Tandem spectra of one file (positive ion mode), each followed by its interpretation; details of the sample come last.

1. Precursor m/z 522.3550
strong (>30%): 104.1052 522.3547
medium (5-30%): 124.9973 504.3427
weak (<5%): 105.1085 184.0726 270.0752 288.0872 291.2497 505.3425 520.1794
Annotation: Peaks explained: 504.3427 C26H51NO6P+, 104.1052 C5H14NO+. The ion is C26H53NO7P+. Class: Glycerophospholipids. Retention 1391 s.

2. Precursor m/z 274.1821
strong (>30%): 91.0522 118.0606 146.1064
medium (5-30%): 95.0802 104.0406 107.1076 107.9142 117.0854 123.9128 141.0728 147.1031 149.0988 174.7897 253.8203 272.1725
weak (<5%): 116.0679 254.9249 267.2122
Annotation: Unassigned. Retention 1401 s.

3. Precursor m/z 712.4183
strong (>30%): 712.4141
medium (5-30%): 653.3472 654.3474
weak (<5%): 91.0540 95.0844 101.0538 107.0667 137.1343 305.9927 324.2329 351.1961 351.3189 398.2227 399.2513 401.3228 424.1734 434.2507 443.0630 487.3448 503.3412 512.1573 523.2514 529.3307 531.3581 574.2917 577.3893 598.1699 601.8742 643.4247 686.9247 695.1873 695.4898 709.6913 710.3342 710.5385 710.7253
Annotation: Unassigned. Retention 1404 s.

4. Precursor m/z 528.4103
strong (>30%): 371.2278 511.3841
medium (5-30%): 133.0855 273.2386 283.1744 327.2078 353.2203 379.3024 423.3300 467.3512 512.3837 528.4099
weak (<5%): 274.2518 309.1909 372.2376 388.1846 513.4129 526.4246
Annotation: C26H58NO9+; most likely C26H54O9 as [M+NH4]+. No structure assigned. Class: Organooxygen compounds. Retention 1406 s.
Chance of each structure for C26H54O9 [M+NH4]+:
- CCCCCCCCCCOCCOCCOCCOCCOCCOCCOCCOCCO (48%)
- CC(C)CCCCCCCOCCOCCOCCOCCOCCOCCOCCOCCO (5%)
- CCCCCC(CCC)COCCOCCOCCOCCOCCOCCOCCOCCO (4%)
- none of these (43%)

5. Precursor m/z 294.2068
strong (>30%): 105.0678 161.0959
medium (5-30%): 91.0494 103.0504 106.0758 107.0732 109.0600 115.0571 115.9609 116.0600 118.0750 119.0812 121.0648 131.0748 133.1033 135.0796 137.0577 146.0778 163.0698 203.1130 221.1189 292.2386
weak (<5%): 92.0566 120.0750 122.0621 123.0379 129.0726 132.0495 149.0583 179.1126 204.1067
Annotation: The ion is C17H28NO3+. Retention 1410 s.

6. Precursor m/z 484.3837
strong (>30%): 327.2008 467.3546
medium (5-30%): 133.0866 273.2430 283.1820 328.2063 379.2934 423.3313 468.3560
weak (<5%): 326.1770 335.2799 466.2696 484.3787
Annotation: C24H54NO8+; most likely C24H50O8 as [M+NH4]+. No structure assigned. Class: Organooxygen compounds. Retention 1412 s.
Chance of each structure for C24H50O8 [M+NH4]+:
- CCCCCCCCCCOCCOCCOCCOCCOCCOCCOCCO (49%)
- CC(C)CCCCCCCOCCOCCOCCOCCOCCOCCOCCO (10%)
- none of these (41%)

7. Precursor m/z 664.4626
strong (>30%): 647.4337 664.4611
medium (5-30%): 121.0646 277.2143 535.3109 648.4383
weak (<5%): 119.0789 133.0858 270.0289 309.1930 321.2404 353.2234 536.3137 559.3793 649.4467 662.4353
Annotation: C34H66NO11+; most likely C34H62O11 as [M+NH4]+. No structure assigned. Class: Benzene and substituted derivatives. Retention 1418 s.
Chance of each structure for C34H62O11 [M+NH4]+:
- Oxtoxynol-10, CC(C)(C)CC(C)(C)c1ccc(OCCOCCOCCOCCOCCOCCOCCOCCOCCOCCO)cc1 (48%)
- CCCCCC(C)(C)c1ccc(OCCOCCOCCOCCOCCOCCOCCOCCOCCOCCO)cc1 (7%)
- CCCCCCCCc1ccc(OCCOCCOCCOCCOCCOCCOCCOCCOCCOCCO)cc1 (4%)
- CCCCCCCCc1ccccc1OCCOCCOCCOCCOCCOCCOCCOCCOCCOCCO (4%)
- none of these (37%)

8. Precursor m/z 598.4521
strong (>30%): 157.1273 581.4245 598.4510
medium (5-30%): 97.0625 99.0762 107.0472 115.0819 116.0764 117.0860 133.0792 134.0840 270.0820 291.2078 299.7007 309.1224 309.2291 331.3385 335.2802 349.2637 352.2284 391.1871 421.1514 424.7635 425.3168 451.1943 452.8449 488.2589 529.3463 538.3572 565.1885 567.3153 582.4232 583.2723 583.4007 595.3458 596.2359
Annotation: No confident match or formula. Retention 1431 s.

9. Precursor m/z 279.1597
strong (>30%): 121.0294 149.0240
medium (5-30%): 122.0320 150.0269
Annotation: [M+H]+ of Dibutyl phthalate (C16H22O4); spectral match. CCCCOC(=O)c1ccccc1C(=O)OCCCC Alternative with the same formula: Diisobutyl phthalate (CC(C)COC(=O)c1ccccc1C(=O)OCC(C)C). Compound class: Benzenoids / Benzene and substituted derivatives. Retention 1495 s.

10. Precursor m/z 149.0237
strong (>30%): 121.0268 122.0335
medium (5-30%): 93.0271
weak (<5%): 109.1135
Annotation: The ion is C8H5O3+. Possibly formed in the source. Retention 1496 s.

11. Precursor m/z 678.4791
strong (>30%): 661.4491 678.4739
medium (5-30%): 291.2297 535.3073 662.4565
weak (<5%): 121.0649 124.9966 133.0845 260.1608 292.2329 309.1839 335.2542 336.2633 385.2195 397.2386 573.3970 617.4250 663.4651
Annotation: Fragment formulas: 661.4491 C35H65O11+, 535.3073 C26H47O11+, 291.2297 C19H31O2+. C35H68NO11+; most likely C35H64O11 as [M+NH4]+. No structure assigned. Retention 1509 s.
Chance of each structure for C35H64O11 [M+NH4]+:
- CCCCCCCCCc1ccc(OCCOCCOCCOCCOCCOCCOCCOCCOCCOCCO)cc1 (49%)
- CC(C)CCCCCCc1ccc(OCCOCCOCCOCCOCCOCCOCCOCCOCCOCCO)cc1 (4%)
- CCCCCCCCCc1ccccc1OCCOCCOCCOCCOCCOCCOCCOCCOCCOCCO (4%)
- CC(C)C(C)CC(C)(C)c1ccc(OCCOCCOCCOCCOCCOCCOCCOCCOCCOCCO)cc1 (4%)
- CCCCCCC(C)(C)c1ccc(OCCOCCOCCOCCOCCOCCOCCOCCOCCOCCO)cc1 (4%)
- none of these (35%)

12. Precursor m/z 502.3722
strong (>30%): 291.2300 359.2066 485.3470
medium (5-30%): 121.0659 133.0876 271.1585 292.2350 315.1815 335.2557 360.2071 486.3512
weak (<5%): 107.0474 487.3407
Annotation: Main product ions: 485.3470 C27H49O7+, 359.2066 C18H31O7+, 315.1815 C16H27O6+, 121.0659 C8H9O+. C27H52NO7+; most likely C27H48O7 as [M+NH4]+. No structure assigned. Retention 1549 s.
Chance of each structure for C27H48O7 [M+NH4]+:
- CCCCCCC(C)(C)c1ccc(OCCOCCOCCOCCOCCOCCO)cc1 (16%)
- CCCCCCCCCc1ccc(OCCOCCOCCOCCOCCOCCO)cc1 (4%)
- none of these (80%)

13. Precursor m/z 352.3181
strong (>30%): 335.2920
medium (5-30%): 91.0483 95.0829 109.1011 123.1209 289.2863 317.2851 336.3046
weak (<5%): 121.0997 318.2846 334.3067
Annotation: Fragments: 335.2920 C22H39O2+, 317.2851 C22H37O+. The ion is C22H42NO2+. Retention 1667 s.

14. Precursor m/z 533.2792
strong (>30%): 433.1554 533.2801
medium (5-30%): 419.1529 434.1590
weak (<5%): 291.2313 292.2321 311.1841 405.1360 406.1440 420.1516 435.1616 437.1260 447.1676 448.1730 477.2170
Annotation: Formula C35H36N2O3, ion [M+H]+. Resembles 2-Anilino-3-methyl-6-(dibutylamino)fluoran (CCCCN(CCCC)c1ccc2c(c1)Oc1cc(C)c(Nc3ccccc3)cc1C21OC(=O)c2ccccc21) but not peak for peak; possibly an isomer. (Benzopyrans). Retention 1705 s.

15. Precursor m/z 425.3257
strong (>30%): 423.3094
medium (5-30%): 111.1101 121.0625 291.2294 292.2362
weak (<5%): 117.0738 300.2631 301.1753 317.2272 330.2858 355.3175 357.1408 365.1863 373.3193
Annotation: No confident match or formula. Retention 1721 s.

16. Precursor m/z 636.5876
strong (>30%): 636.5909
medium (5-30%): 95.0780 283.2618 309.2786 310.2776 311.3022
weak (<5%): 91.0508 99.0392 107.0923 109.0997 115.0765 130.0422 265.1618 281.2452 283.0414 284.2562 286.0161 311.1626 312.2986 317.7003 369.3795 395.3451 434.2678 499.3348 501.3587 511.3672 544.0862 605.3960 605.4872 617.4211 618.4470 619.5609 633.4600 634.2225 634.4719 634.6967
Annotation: Unassigned. Retention 1827 s.

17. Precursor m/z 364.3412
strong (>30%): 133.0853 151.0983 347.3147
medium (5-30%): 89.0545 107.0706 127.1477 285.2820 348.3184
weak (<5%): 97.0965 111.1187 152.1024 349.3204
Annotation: C20H46NO4+; most likely C20H42O4 as [M+NH4]+. No structure assigned. Class: Organooxygen compounds. Retention 1842 s.
Chance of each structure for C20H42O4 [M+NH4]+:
- 2-[2-(2-tetradecoxyethoxy)ethoxy]ethanol, CCCCCCCCCCCCCCOCCOCCOCCO (47%)
- none of these (53%)

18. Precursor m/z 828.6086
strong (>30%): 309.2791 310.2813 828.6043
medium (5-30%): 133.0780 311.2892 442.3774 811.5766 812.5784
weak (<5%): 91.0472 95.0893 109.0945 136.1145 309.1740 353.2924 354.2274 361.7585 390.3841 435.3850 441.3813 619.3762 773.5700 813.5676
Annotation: No confident match or formula. Retention 1871 s.

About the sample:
Sample origin: Bacillus tequilensis
Mass spectrometer: micrOTOF-Q II
Preparation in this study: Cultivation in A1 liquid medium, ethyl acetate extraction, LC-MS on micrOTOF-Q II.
Sample metadata: medium: A1 liquid medium; method: micrOTOF-Q II; material: bacterial culture extract; strain: BRB-191; extract: ethyl acetate
Title: Marine Bacteria from Sao / Brazil
Keywords: Marine, Bacteria
